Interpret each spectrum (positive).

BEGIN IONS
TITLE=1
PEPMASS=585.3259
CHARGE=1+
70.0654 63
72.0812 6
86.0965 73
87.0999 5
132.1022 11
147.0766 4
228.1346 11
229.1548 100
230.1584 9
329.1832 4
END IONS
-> Fragments: 229.1548 C11H21N2O3+, 86.0965 C5H12N+, 70.0654 C4H8N+. Likely formula C26H44N6O9 ([M+H]+, ion C26H45N6O9+). (p = 0.94). RT 163 s.

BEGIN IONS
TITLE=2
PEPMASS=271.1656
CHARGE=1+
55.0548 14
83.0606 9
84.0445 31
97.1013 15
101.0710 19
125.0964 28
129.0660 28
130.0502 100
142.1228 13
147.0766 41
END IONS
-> Peaks explained: 147.0766 C5H11N2O3+, 130.0502 C5H8NO3+, 129.0660 C5H9N2O2+, 125.0964 C8H13O+, 101.0710 C4H9N2O+, 84.0445 C4H6NO+. Likely formula C13H22N2O4 ([M+H]+, ion C13H23N2O4+). (p = 0.91). RT 180 s.

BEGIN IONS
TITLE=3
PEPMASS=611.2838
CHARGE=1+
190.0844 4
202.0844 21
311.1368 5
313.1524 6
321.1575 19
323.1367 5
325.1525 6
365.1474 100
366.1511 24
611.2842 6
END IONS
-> Peaks explained: 202.0844 C10H13NNaO2+, 190.0844 C9H13NNaO2+. Likely formula C33H40N4O6 ([M+Na]+, ion C33H40N4NaO6+). (p = 0.97). RT 204 s.
Ranked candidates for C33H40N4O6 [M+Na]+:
  C=CC1=C(C)C(Cc2[nH]c(Cc3[nH]c(CC4NC(=O)C(C)=C4C=C)c(C)c3CCC(=O)O)c(CCC(=O)O)c2C)NC1=O (0.46)
  C=CC1=C(C)C(Cc2[nH]c(Cc3[nH]c(CC4NC(=O)C(C=C)=C4C)c(C)c3CCC(=O)O)c(CCC(=O)O)c2C)NC1=O (in silico) (0.04)
  not listed (0.50)

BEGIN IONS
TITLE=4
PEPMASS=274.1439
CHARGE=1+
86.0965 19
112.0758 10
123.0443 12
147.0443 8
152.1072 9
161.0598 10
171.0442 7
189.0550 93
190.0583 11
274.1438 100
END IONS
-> Assigned ions: 189.0550 C11H9O3+, 161.0598 C10H9O2+, 123.0443 C7H7O2+, 86.0965 C5H12N+. Composition C16H20NO3+; not identified further. Class: Piperidines. (p = 1.00). RT 218 s.

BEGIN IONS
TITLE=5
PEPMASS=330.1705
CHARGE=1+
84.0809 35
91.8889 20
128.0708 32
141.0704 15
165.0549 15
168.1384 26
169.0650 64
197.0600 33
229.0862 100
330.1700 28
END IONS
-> Assigned ions: 229.0862 C14H13O3+, 197.0600 C13H9O2+, 169.0650 C12H9O+, 168.1384 C10H18NO+, 128.0708 C6H10NO2+, 84.0809 C5H10N+. Likely formula C19H23NO4 ([M+H]+, ion C19H24NO4+). (p = 0.91). RT 211 s.
Ranked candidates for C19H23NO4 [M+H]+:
  COc1cc(C=CC=CC=CC(=O)N2CCC(O)CC2)ccc1O (in silico) (0.09)
  COc1cc(C=CC=CC=CC(=O)N2CCCC(O)C2)ccc1O (in silico) (0.06)
  not listed (0.85)

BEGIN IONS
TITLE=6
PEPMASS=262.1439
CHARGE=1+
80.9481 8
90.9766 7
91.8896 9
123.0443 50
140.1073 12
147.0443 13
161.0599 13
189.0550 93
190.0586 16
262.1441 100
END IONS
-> Main product ions: 189.0550 C11H9O3+, 123.0443 C7H7O2+. Likely formula C15H19NO3 ([M+H]+, ion C15H20NO3+). (p = 0.98). RT 214 s.
Ranked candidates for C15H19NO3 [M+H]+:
  CC(C)CNC(=O)C=CC=Cc1ccc(O)c(O)c1 (in silico) (0.20)
  not listed (0.80)

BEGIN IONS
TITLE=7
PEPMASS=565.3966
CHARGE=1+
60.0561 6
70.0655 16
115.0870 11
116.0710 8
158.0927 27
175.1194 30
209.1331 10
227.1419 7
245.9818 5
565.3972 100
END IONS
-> Peaks explained: 175.1194 C6H15N4O2+, 158.0927 C6H12N3O2+, 70.0655 C4H8N+. [M+H]+ of C30H52N4O6: Arg-CA, CC(CCC(=O)NC(CCCNC(=N)N)C(=O)O)C1CCC2C3C(O)CC4CC(O)CCC4(C)C3CC(O)C12C, or an isomer much like it. (p = 0.96). RT 212 s.
Ranked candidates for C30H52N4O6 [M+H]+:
  Arg-CA, CC(CCC(=O)NC(CCCNC(=N)N)C(=O)O)C1CCC2C3C(O)CC4CC(O)CCC4(C)C3CC(O)C12C (0.18)
  CC(CCC(=O)NC(N)=NCCCC(N)C(=O)O)C1CCC2C3C(O)CC4CC(O)CCC4(C)C3CC(O)C12C (0.04)
  not listed (0.78)

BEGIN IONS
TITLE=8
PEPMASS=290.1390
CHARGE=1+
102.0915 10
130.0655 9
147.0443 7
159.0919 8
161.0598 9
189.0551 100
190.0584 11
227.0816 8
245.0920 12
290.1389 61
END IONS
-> Fragment formulas: 189.0551 C11H9O3+, 161.0598 C10H9O2+, 102.0915 C5H12NO+. Composition C16H20NO4+; not identified further. (p = 0.97). RT 167 s.

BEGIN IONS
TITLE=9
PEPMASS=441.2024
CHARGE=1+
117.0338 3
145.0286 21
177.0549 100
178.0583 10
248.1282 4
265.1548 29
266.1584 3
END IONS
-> Assigned ions: 265.1548 C14H21N2O3+, 248.1282 C14H18NO3+, 177.0549 C10H9O3+, 145.0286 C9H5O2+. Putatively Diferuloyl putrescine (C24H28N2O6, [M+H]+): COc1cc(C=CC(=O)NCCCCNC(=O)C=Cc2ccc(O)c(OC)c2)ccc1O Isomers are not excluded. RT 204 s.

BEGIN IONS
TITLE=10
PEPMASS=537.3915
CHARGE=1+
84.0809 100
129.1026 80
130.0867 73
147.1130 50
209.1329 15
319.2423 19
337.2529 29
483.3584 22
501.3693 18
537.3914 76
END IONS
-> Fragments: 129.1026 C6H13N2O+, 84.0809 C5H10N+. Level 2: Lys-CA | C30H52N2O6 | [M+H]+ | CC(CCC(=O)NC(CCCCN)C(=O)O)C1CCC2C3C(O)CC4CC(O)CCC4(C)C3CC(O)C12C Alternative with the same formula: Lys-bMCA (CC(CCC(=O)NC(CCCCN)C(=O)O)C1CCC2C3C(O)C(O)C4CC(O)CCC4(C)C3CCC12C). RT 209 s.

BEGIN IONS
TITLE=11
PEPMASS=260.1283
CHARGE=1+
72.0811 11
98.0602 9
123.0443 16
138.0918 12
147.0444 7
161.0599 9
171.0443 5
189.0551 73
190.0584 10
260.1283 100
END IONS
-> Fragments: 189.0551 C11H9O3+, 161.0599 C10H9O2+, 123.0443 C7H7O2+. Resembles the [M+H]+ spectrum of Piperyline (O=C(C=CC=Cc1ccc2c(c1)OCO2)N1CCCC1, m/z 272.1281); the precursor differs by -C. Ion C15H18NO3+, neutral C15H17NO3. The scaffold is a hypothesis. RT 197 s.

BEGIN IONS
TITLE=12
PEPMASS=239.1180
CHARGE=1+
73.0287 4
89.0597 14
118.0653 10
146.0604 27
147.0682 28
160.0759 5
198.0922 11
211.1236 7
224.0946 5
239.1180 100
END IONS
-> Fragment formulas: 211.1236 C14H15N2+, 198.0922 C13H12NO+, 160.0759 C10H10NO+, 146.0604 C9H8NO+, 118.0653 C8H8N+. Composition C15H15N2O+; not identified further. (p = 1.00). RT 194 s.

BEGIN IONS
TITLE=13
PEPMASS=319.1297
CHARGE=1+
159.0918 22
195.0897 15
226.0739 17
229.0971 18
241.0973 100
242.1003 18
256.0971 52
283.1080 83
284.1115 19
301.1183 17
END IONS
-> Main product ions: 283.1080 C16H15N2O3+, 256.0971 C15H14NO3+, 241.0973 C14H13N2O2+, 159.0918 C10H11N2+. Likely formula C16H18N2O5 ([M+H]+, ion C16H19N2O5+). (p = 0.94). RT 175 s.
Ranked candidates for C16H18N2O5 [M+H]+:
  C=CC1=C(C)C(=O)NC1(O)C=C1NC(=O)C(CCC(=O)O)=C1C (0.19)
  C=CC1=C(C)C(=O)NC1=CC1(O)NC(=O)C(CCC(=O)O)=C1C (0.08)
  C=CC1=C(C)C(O)(C=C2NC(=O)C(CCC(=O)O)=C2C)NC1=O (0.06)
  not listed (0.67)

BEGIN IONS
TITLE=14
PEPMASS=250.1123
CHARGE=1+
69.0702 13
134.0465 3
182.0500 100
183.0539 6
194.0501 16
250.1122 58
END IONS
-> Fragment formulas: 194.0501 C7H8N5S+, 182.0500 C6H8N5S+. Composition C11H16N5S+; not identified further. (p = 1.00). RT 224 s.

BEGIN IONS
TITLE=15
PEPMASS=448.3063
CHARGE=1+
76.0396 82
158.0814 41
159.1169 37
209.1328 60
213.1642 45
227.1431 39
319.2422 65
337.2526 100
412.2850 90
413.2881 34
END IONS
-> Losses: H4O2 (two waters) to 412.2850. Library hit: glycocholic acid; C26H43NO6; [M+H-H2O]+; CC(CCC(=O)NCC(=O)O)C1CCC2C3C(O)CC4CC(O)CCC4(C)C3CC(O)C12C. RT 233 s.

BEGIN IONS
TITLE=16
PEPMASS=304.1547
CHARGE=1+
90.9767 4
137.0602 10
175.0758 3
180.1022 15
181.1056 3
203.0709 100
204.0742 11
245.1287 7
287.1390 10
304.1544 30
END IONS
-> Fragments: 203.0709 C12H11O3+, 180.1022 C10H14NO2+, 137.0602 C8H9O2+. Likely formula C17H21NO4 ([M+H]+, ion C17H22NO4+). Class: Phenols. (p = 0.95). RT 185 s.
Ranked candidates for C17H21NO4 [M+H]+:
  COc1cc(C=CC=CC(=O)N2CCC(O)CC2)ccc1O (in silico) (0.12)
  not listed (0.88)

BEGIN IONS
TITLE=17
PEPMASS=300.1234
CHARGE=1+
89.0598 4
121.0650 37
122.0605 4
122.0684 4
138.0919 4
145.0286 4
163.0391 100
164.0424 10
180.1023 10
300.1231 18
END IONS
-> Peaks explained: 163.0391 C9H7O3+, 145.0286 C9H5O2+, 138.0919 C8H12NO+, 121.0650 C8H9O+. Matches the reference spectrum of n-trans-caffeoyltyramine. Formula C17H17NO4, ion [M+H]+, structure O=C(C=Cc1ccc(O)c(O)c1)NCCc1ccc(O)cc1. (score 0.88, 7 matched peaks). RT 183 s.

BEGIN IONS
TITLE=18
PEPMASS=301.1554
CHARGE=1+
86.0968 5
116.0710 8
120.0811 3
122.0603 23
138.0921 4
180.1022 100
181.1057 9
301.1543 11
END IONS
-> Assigned ions: 180.1022 C10H14NO2+, 122.0603 C7H8NO+, 116.0710 C5H10NO2+. Composition C17H21N2O3+; not identified further. (p = 0.98). RT 172 s.

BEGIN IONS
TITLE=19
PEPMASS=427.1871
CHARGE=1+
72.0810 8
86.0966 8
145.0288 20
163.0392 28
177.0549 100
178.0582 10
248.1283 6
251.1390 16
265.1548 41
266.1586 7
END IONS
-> Fragments: 265.1548 C14H21N2O3+, 251.1390 C13H19N2O3+, 177.0549 C10H9O3+, 163.0392 C9H7O3+, 145.0288 C9H5O2+, 86.0966 C5H12N+. Likely formula C23H26N2O6 ([M+H]+, ion C23H27N2O6+). (p = 0.99). RT 191 s.
Ranked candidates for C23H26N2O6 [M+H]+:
  COc1cc(C=CC(=O)NCCCCNC(=O)C=Cc2ccc(O)c(O)c2)ccc1O (in silico) (0.20)
  not listed (0.80)

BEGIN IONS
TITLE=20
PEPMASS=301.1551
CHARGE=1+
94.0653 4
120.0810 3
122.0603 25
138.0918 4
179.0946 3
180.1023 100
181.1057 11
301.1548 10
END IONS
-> Assigned ions: 180.1023 C10H14NO2+, 122.0603 C7H8NO+. Composition C17H21N2O3+; not identified further. (p = 0.98). RT 192 s.

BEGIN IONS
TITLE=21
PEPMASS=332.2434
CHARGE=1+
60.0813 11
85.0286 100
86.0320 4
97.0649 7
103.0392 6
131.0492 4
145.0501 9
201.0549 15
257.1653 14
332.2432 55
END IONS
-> Fragment formulas: 145.0501 C6H9O4+, 97.0649 C6H9O+, 85.0286 C4H5O2+, 60.0813 C3H10N+. acylcarnitine; CAR 10:0;O; C17H33NO5; [M+H]+. RT 208 s.

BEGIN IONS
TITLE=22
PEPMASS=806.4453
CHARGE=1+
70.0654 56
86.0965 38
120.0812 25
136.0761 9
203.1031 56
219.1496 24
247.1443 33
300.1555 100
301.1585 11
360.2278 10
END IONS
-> Peaks explained: 300.1555 C13H22N3O5+, 203.1031 C8H15N2O4+, 86.0965 C5H12N+, 70.0654 C4H8N+. Likely formula C42H59N7O9 ([M+H]+, ion C42H60N7O9+). (p = 0.98). RT 190 s.

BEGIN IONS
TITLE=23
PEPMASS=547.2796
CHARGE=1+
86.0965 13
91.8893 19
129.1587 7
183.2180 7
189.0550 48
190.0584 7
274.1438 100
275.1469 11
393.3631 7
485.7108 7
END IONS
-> Fragments: 274.1438 C16H20NO3+, 189.0550 C11H9O3+, 86.0965 C5H12N+. Composition C32H39N2O6+; not identified further. (p = 0.90). RT 219 s.

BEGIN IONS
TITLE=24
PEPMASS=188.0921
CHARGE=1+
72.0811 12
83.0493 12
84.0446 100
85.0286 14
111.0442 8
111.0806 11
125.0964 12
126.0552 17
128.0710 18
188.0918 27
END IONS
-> Main product ions: 128.0710 C6H10NO2+, 126.0552 C6H8NO2+, 84.0446 C4H6NO+. Composition C8H14NO4+; not identified further. (p = 1.00). RT 200 s.
Ranked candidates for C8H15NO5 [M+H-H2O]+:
  2-(Acetylamino)-2,6-Dideoxy-Alpha-Galactopyranose, CC(=O)NC1C(O)OC(C)C(O)C1O (0.20)
  N-(3,4,5-trihydroxy-6-methyloxan-2-yl)acetamide, CC(=O)NC1OC(C)C(O)C(O)C1O (0.07)
  3-acetamido-3,6-dideoxy-glucose, CC(=O)NC1C(O)C(C)OC(O)C1O (0.04)
  not listed (0.69)

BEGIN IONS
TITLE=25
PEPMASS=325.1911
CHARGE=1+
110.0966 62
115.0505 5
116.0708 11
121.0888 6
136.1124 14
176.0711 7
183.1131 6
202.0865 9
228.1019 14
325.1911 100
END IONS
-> Peaks explained: 228.1019 C14H14NO2+, 136.1124 C9H14N+, 110.0966 C7H12N+. Composition C20H25N2O2+; not identified further. (p = 1.00). RT 179 s.

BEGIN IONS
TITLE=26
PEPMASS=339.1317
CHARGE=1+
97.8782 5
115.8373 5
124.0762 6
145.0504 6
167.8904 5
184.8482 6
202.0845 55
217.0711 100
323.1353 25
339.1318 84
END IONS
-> Composition C17H20N2NaO4+; not identified further. This ion alone may not settle the call. (p = 0.97). RT 195 s.

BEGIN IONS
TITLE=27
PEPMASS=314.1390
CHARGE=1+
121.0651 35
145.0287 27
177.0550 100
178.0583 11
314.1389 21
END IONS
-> Main product ions: 177.0550 C10H9O3+, 145.0287 C9H5O2+, 121.0651 C8H9O+. Neutral formula C18H19NO4 ([M+H]+); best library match feruloyltyramine, SMILES N(CCc1ccc(O)cc1)=C(O)C=Cc1ccc(O)c(OC)c1. RT 200 s.

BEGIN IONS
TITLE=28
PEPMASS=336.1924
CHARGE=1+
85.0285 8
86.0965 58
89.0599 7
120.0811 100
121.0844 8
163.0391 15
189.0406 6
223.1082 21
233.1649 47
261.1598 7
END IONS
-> Peaks explained: 233.1649 C14H21N2O+, 223.1082 C11H15N2O3+, 163.0391 C9H7O3+, 120.0811 C8H10N+, 86.0965 C5H12N+, 85.0285 C4H5O2+. Likely formula C17H25N3O4 ([M+H]+, ion C17H26N3O4+). Class: Polypeptides. (p = 0.98). RT 171 s.
Ranked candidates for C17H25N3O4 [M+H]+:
  Ile-Phe-Gly, CCC(C)C(N)C(=O)NC(Cc1ccccc1)C(=O)NCC(=O)O (0.48)
  not listed (0.52)

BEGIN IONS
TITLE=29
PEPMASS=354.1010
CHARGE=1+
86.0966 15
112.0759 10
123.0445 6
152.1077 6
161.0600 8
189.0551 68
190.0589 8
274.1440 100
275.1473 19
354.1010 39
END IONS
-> Assigned ions: 274.1440 C16H20NO3+, 189.0551 C11H9O3+. Likely formula C16H19NO6S ([M+H]+, ion C16H20NO6S+). (p = 0.99). RT 209 s.
Ranked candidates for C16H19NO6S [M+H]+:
  O=C(C=CC=Cc1ccc(OS(=O)(=O)O)c(O)c1)N1CCCCC1 (in silico) (0.06)
  O=C(C=CC=Cc1ccc(O)c(OS(=O)(=O)O)c1)N1CCCCC1 (in silico) (0.05)
  not listed (0.89)

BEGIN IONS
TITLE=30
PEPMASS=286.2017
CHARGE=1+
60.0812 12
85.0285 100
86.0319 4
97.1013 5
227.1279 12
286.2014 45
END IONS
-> Assigned ions: 227.1279 C12H19O4+, 97.1013 C7H13+, 85.0285 C4H5O2+, 60.0812 C3H10N+. Composition C15H28NO4+; not identified further. Class: Fatty Acyls. (p = 1.00). RT 186 s.

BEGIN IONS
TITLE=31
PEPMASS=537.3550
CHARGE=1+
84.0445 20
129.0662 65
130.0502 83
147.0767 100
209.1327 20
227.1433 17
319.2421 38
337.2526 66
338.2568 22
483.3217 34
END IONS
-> Fragments: 147.0767 C5H11N2O3+, 130.0502 C5H8NO3+. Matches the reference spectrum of Gln-CA. Formula C29H48N2O7, ion [M+H]+, structure CC(CCC(=O)NC(CCC(N)=O)C(=O)O)C1CCC2C3C(O)CC4CC(O)CCC4(C)C3CC(O)C12C. Ambiguous: Gln-aMCA (CC(CCC(=O)NC(CCC(N)=O)C(=O)O)C1CCC2C3C(O)C(O)C4CC(O)CCC4(C)C3CCC12C) fits too. RT 224 s.

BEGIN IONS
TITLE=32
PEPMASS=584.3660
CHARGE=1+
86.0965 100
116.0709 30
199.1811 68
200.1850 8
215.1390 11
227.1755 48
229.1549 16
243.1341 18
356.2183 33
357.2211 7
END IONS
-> Peaks explained: 199.1811 C11H23N2O+, 86.0965 C5H12N+. Likely formula C28H49N5O8 ([M+H]+, ion C28H50N5O8+). (p = 0.98). RT 184 s.

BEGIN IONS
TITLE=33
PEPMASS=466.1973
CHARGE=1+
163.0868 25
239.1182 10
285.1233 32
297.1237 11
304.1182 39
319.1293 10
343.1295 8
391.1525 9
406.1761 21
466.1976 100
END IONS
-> Assigned ions: 304.1182 C16H18NO5+, 285.1233 C16H17N2O3+. Likely formula C25H27N3O6 ([M+H]+, ion C25H28N3O6+). (p = 0.95). RT 230 s.
Ranked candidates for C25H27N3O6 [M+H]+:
  Uroerythrin, C=CC1=C(C)C(=O)N=C1C=c1[nH]c(=Cc2[nH]c(O)c(C)c2CCC(=O)O)c(CCC(=O)O)c1C (0.29)
  C=CC1=C(C)C(=Cc2[nH]c(C=C3NC(=O)C(C)=C3CCC(=O)O)c(CCC(=O)O)c2C)NC1=O (0.25)
  not listed (0.46)

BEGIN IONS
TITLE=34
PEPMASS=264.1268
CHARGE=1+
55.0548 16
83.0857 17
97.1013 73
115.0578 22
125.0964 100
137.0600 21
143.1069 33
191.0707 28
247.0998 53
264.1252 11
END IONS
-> Fragment formulas: 247.0998 C11H19O4S+, 125.0964 C8H13O+, 97.1013 C7H13+. Composition C11H22NO4S+; not identified further. (p = 1.00). RT 171 s.

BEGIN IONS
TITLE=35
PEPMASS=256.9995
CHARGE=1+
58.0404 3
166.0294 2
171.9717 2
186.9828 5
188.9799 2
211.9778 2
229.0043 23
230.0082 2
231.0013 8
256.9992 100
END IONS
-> Fragment formulas: 229.0043 C8H7Cl2N4+, 211.9778 C8H4Cl2N3+, 186.9828 C7H5Cl2N2+, 171.9717 C7H4Cl2N+. Likely formula C9H6Cl2N4O ([M+H]+, ion C9H7Cl2N4O+). Class: Benzene and substituted derivatives. (p = 0.97). RT 177 s.
Ranked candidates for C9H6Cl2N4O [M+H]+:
  3-amino-6-(2,3-dichlorophenyl)-4H-1,2,4-triazin-5-one, Nc1nnc(-c2cccc(Cl)c2Cl)c(=O)[nH]1 (0.48)
  not listed (0.52)

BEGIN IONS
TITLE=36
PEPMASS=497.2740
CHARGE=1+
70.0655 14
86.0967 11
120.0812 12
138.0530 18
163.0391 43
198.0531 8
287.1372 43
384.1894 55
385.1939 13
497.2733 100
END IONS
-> Likely formula C25H38N4O5 ([M+Na]+, ion C25H38N4NaO5+). Class: Polypeptides. (p = 0.93). RT 184 s.
Ranked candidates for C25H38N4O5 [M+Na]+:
  CCC(C)C(NC(=O)C1CCCN1C(=O)C(Cc1ccccc1)NC(=O)C(N)C(C)C)C(=O)O (in silico) (0.07)
  CC(C)CC(NC(=O)C1CCCN1C(=O)C(Cc1ccccc1)NC(=O)C(N)C(C)C)C(=O)O (in silico) (0.06)
  not listed (0.87)

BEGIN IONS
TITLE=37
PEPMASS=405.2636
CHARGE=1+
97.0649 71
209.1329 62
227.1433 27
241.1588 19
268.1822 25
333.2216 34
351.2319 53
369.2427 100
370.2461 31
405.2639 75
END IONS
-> Fragments: 369.2427 C24H33O3+, 351.2319 C24H31O2+, 209.1329 C16H17+, 97.0649 C6H9O+. Composition C24H37O5+; not identified further. (p = 1.00). RT 233 s.

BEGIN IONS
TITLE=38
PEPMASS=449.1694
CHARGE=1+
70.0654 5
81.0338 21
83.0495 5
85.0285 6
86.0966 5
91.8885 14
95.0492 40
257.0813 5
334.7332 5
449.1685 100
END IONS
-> Likely formula C23H26N2O6 ([M+Na]+, ion C23H26N2NaO6+). This ion alone may not settle the call. (p = 0.93). RT 191 s.

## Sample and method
Organism: Homo sapiens
MS platform: Q Exactive
Preparation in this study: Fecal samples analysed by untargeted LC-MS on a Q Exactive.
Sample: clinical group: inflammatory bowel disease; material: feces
Project: IBD Stool Samples Metabolomics
Tags: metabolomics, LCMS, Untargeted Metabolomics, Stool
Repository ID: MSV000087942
